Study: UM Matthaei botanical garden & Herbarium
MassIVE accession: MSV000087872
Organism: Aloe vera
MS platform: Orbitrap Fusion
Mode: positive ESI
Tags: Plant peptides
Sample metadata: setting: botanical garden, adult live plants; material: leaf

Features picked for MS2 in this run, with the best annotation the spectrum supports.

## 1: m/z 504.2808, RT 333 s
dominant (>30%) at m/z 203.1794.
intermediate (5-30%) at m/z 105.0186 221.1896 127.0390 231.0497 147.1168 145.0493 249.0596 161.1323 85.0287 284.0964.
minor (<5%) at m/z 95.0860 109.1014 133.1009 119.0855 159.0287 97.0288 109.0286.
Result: C24H42NO10+; most likely C24H38O10 as [M+NH4]+. No structure assigned. Confidence 0.98.
Fragment ions: m/z 85.0287 C4H5O2+; m/z 95.0860 C7H11+; m/z 105.0186 C3H5O4+; m/z 109.1014 C8H13+; m/z 127.0390 C6H7O3+; m/z 145.0493 C6H9O4+; m/z 147.1168 C11H15+; m/z 161.1323 C12H17+; m/z 203.1794 C15H23+; m/z 221.1896 C15H25O+; m/z 231.0497 C9H11O7+; m/z 249.0596 C9H13O8+; m/z 284.0964 C9H18NO9+

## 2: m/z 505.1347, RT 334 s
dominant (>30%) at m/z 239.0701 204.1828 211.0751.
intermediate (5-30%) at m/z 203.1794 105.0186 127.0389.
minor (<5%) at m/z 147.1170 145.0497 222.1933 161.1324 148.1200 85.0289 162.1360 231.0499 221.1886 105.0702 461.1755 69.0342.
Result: Composition C24H25O12+; not identified further. Confidence 1.00.
Fragment ions: m/z 105.0186 C3H5O4+; m/z 127.0389 C6H7O3+; m/z 145.0497 C6H9O4+; m/z 147.1170 C11H15+; m/z 211.0751 C14H11O2+; m/z 239.0701 C15H11O3+

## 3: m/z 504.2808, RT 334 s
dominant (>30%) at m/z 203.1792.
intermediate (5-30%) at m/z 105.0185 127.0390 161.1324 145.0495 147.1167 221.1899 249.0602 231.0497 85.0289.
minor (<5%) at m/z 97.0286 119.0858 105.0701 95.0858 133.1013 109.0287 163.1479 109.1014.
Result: C24H42NO10+; most likely C24H38O10 as [M+NH4]+. No structure assigned. Likely class: Prenol lipids. Confidence 0.98.
Fragment ions: m/z 85.0289 C4H5O2+; m/z 105.0185 C3H5O4+; m/z 127.0390 C6H7O3+; m/z 145.0495 C6H9O4+; m/z 147.1167 C11H15+; m/z 161.1324 C12H17+; m/z 203.1792 C15H23+; m/z 221.1899 C15H25O+; m/z 231.0497 C9H11O7+; m/z 249.0602 C9H13O8+

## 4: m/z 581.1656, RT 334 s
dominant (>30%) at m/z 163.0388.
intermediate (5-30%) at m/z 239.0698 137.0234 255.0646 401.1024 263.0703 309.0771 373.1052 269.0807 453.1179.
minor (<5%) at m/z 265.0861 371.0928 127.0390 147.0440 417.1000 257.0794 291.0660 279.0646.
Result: Composition C30H29O12+; not identified further. Confidence 0.94.
Fragment ions: m/z 127.0390 C6H7O3+; m/z 137.0234 C7H5O3+; m/z 163.0388 C9H7O3+; m/z 239.0698 C15H11O3+; m/z 255.0646 C15H11O4+; m/z 263.0703 C17H11O3+; m/z 265.0861 C17H13O3+; m/z 269.0807 C16H13O4+; m/z 309.0771 C18H13O5+; m/z 371.0928 C23H15O5+; m/z 401.1024 C24H17O6+; m/z 453.1179 C24H21O9+

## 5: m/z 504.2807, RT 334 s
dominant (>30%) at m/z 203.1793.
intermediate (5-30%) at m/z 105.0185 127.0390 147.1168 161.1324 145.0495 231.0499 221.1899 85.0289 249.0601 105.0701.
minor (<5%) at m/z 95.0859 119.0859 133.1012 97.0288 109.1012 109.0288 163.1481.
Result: C24H42NO10+; most likely C24H38O10 as [M+NH4]+. No structure assigned. Likely class: Prenol lipids. Confidence 0.99.
Fragment ions: m/z 85.0289 C4H5O2+; m/z 95.0859 C7H11+; m/z 97.0288 C5H5O2+; m/z 105.0185 C3H5O4+; m/z 105.0701 C8H9+; m/z 119.0859 C9H11+; m/z 127.0390 C6H7O3+; m/z 133.1012 C10H13+; m/z 145.0495 C6H9O4+; m/z 147.1168 C11H15+; m/z 161.1324 C12H17+; m/z 203.1793 C15H23+; m/z 221.1899 C15H25O+; m/z 231.0499 C9H11O7+; m/z 249.0601 C9H13O8+
